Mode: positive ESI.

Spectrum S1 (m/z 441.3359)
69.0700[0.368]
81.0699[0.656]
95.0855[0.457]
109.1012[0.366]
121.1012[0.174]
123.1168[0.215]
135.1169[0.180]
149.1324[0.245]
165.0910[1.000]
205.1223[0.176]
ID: Likely formula C29H44O3 ([M+H]+, ion C29H45O3+). Likely class: Prenol lipids. Estimated probability 0.82. Retention time: 9.1 min.
Possible structures for C29H44O3 [M+H]+ (probability): 0.41 Vatiquinone, CC(C)=CCCC(C)=CCCC(C)=CCCC(C)(O)CCC1=C(C)C(=O)C(C)=C(C)C1=O | 0.13 13'-hydroxy-alpha-tocotrienol, CC(=CCCC(C)=CCCC(C)=CCCC1(C)CCc2c(C)c(O)c(C)c(C)c2O1)CO | 0.06 CC(C)=CCCC(C)=CCCC(C)=CCCC1(C)CCc2c(CO)c(O)c(C)c(C)c2O1 | 0.40 other
Assigned peaks: m/z 205.1223 C13H17O2+ | m/z 165.0910 C10H13O2+ | m/z 149.1324 C11H17+ | m/z 135.1169 C10H15+ | m/z 123.1168 C9H15+ | m/z 109.1012 C8H13+ | m/z 95.0855 C7H11+ | m/z 81.0699 C6H9+ | m/z 69.0700 C5H9+

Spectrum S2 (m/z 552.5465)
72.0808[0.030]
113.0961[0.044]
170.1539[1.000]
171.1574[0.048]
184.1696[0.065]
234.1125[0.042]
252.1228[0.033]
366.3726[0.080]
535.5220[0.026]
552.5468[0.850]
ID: Likely formula C34H69N3O2 ([M+H]+, ion C34H70N3O2+). Likely class: Fatty Acyls. Estimated probability 0.81. Retention time: 9.2 min.
Possible structures for C34H69N3O2 [M+H]+ (probability): 0.12 CCCCCCCCCCCCCCCCCCCC(=O)NCCCCNCCCNC(=O)CCCCCC (in silico) | 0.88 other
Assigned peaks: m/z 552.5468 C34H70N3O2+ precursor | m/z 366.3726 C24H48NO+ (loss of C10H22N2O) | m/z 184.1696 C11H22NO+ | m/z 170.1539 C10H20NO+ | m/z 113.0961 C7H13O+

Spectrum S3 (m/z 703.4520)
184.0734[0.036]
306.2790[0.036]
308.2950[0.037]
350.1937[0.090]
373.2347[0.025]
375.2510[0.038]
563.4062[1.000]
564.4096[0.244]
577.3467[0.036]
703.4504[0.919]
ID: Not annotated. Retention time: 9.2 min.

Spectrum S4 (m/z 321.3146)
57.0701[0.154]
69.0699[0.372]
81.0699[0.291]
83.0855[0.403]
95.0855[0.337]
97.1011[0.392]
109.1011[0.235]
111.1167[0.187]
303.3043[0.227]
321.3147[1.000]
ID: Ion formula C22H41O+; adduct and structure open. Likely class: Fatty Acyls. Estimated probability 1.00. Retention time: 9.3 min.
Assigned peaks: m/z 321.3147 C22H41O+ precursor | m/z 303.3043 C22H39+ (loss of H2O) | m/z 111.1167 C8H15+ | m/z 109.1011 C8H13+ | m/z 97.1011 C7H13+ | m/z 95.0855 C7H11+ | m/z 83.0855 C6H11+ | m/z 81.0699 C6H9+ | m/z 69.0699 C5H9+ | m/z 57.0701 C4H9+

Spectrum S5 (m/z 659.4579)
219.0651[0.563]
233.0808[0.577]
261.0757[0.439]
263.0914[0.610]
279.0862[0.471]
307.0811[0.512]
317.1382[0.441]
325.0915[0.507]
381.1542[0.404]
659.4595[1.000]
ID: No confident match or formula. Retention time: 9.3 min.

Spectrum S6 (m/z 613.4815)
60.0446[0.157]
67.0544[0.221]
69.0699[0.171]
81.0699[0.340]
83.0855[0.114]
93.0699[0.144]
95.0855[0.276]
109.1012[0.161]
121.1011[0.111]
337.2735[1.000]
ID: Likely formula C39H64O5 ([M+H]+, ion C39H65O5+). Likely class: Glycerolipids. Estimated probability 0.91. Retention time: 9.3 min.
Assigned peaks: m/z 337.2735 C21H37O3+ | m/z 109.1012 C8H13+ | m/z 95.0855 C7H11+ | m/z 93.0699 C7H9+ | m/z 83.0855 C6H11+ | m/z 81.0699 C6H9+ | m/z 69.0699 C5H9+ | m/z 67.0544 C5H7+

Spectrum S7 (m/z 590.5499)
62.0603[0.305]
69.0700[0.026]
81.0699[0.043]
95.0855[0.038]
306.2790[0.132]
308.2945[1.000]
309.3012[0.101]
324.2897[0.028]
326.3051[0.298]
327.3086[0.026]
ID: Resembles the [M+H-H2O]+ spectrum of Cer 36:2;O2 (m/z 546.5245); the precursor differs by +C2H4O. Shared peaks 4, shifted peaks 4. That gives C38H72NO3+. The link is tentative. Retention time: 9.4 min.
Assigned peaks: m/z 326.3051 C20H40NO2+ | m/z 308.2945 C20H38NO+ | m/z 95.0855 C7H11+ | m/z 81.0699 C6H9+

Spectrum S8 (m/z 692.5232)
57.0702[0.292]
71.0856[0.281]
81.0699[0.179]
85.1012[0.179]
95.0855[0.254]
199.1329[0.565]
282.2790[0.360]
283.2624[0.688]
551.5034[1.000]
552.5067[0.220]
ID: Level 3: PE 32:0 | C37H74NO8P | [M+H]+. Sum composition; the individual chains are not resolved. Retention time: 9.4 min.
Assigned peaks: m/z 551.5034 C35H67O4+ (loss of C2H8NO4P) | m/z 283.2624 C18H35O2+ | m/z 282.2790 C18H36NO+ | m/z 199.1329 C11H19O3+ | m/z 95.0855 C7H11+ | m/z 85.1012 C6H13+ | m/z 81.0699 C6H9+ | m/z 71.0856 C5H11+ | m/z 57.0702 C4H9+

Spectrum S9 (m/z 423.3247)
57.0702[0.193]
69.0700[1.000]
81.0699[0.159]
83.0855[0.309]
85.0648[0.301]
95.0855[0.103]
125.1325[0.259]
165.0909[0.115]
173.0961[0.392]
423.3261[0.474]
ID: Ion formula C29H43O2+; adduct and structure open. Estimated probability 0.90. Retention time: 9.4 min.
Possible structures for C29H42O2 [M+H]+ (probability): 0.06 COC1CC2(C)C(CCC2C(C)C=CC(C)C(C)C)c2cc3c(c(C)c21)CC(=O)CC3 (in silico) | 0.05 COC1CC(C(C)C=CC(C)C(C)C)C2(C)CCC3C(=C12)C=CC1=CC(=O)CCC13C | 0.89 other
Assigned peaks: m/z 423.3261 C29H43O2+ precursor | m/z 173.0961 C12H13O+ | m/z 165.0909 C10H13O2+ | m/z 125.1325 C9H17+ | m/z 95.0855 C7H11+ | m/z 85.0648 C5H9O+ | m/z 83.0855 C6H11+ | m/z 81.0699 C6H9+ | m/z 69.0700 C5H9+ | m/z 57.0702 C4H9+

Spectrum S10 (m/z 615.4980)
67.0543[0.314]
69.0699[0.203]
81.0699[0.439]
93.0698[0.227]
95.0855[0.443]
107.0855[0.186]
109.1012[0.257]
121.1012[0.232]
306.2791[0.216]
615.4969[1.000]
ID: Ion formula C39H67O5+; adduct and structure open. Likely class: Glycerolipids. Estimated probability 0.99. Retention time: 9.4 min.
Assigned peaks: m/z 615.4969 C39H67O5+ precursor | m/z 109.1012 C8H13+ | m/z 107.0855 C8H11+ | m/z 95.0855 C7H11+ | m/z 93.0698 C7H9+ | m/z 81.0699 C6H9+ | m/z 69.0699 C5H9+ | m/z 67.0543 C5H7+

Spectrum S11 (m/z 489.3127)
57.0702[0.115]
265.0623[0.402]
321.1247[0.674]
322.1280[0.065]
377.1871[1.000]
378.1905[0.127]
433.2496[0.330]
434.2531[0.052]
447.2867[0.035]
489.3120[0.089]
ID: Likely formula C29H45O4P ([M+H]+, ion C29H46O4P+). Likely class: Organic phosphoric acids and derivatives. Estimated probability 0.96. Retention time: 9.4 min.
Possible structures for C29H45O4P [M+H]+ (probability): 0.30 bis(2,4-ditert-butylphenyl) methyl phosphate, COP(=O)(Oc1ccc(C(C)(C)C)cc1C(C)(C)C)Oc1ccc(C(C)(C)C)cc1C(C)(C)C | 0.08 Cc1cc(C(C)(C)C)c(OP(=O)(O)Oc2ccc(C(C)(C)C)cc2C(C)(C)C)c(C(C)(C)C)c1 (in silico) | 0.62 other
Assigned peaks: m/z 489.3120 C29H46O4P+ precursor | m/z 433.2496 C25H38O4P+ (loss of C4H8) | m/z 377.1871 C21H30O4P+ (loss of C8H16) | m/z 321.1247 C17H22O4P+ (loss of C12H24) | m/z 265.0623 C13H14O4P+ | m/z 57.0702 C4H9+

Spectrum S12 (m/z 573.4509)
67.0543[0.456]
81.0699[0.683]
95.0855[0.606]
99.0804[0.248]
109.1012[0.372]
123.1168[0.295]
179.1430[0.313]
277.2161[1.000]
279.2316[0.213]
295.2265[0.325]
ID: Best ion formula, uncertain: C36H61O5+. Estimated probability 0.55. Retention time: 9.4 min.
Assigned peaks: m/z 295.2265 C18H31O3+ | m/z 279.2316 C18H31O2+ | m/z 277.2161 C18H29O2+ | m/z 179.1430 C12H19O+ | m/z 123.1168 C9H15+ | m/z 109.1012 C8H13+ | m/z 99.0804 C6H11O+ | m/z 95.0855 C7H11+ | m/z 81.0699 C6H9+ | m/z 67.0543 C5H7+

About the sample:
Sample origin: Alternaria
MS platform: Q Exactive
Extract: ethyl acetate
Time: 3 weeks
Material: fungal culture extract
Method: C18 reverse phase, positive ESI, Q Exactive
Dataset: Chemical and Genetic Fungal Diversity
Tags: LCMS, ALTERNARIA
MassIVE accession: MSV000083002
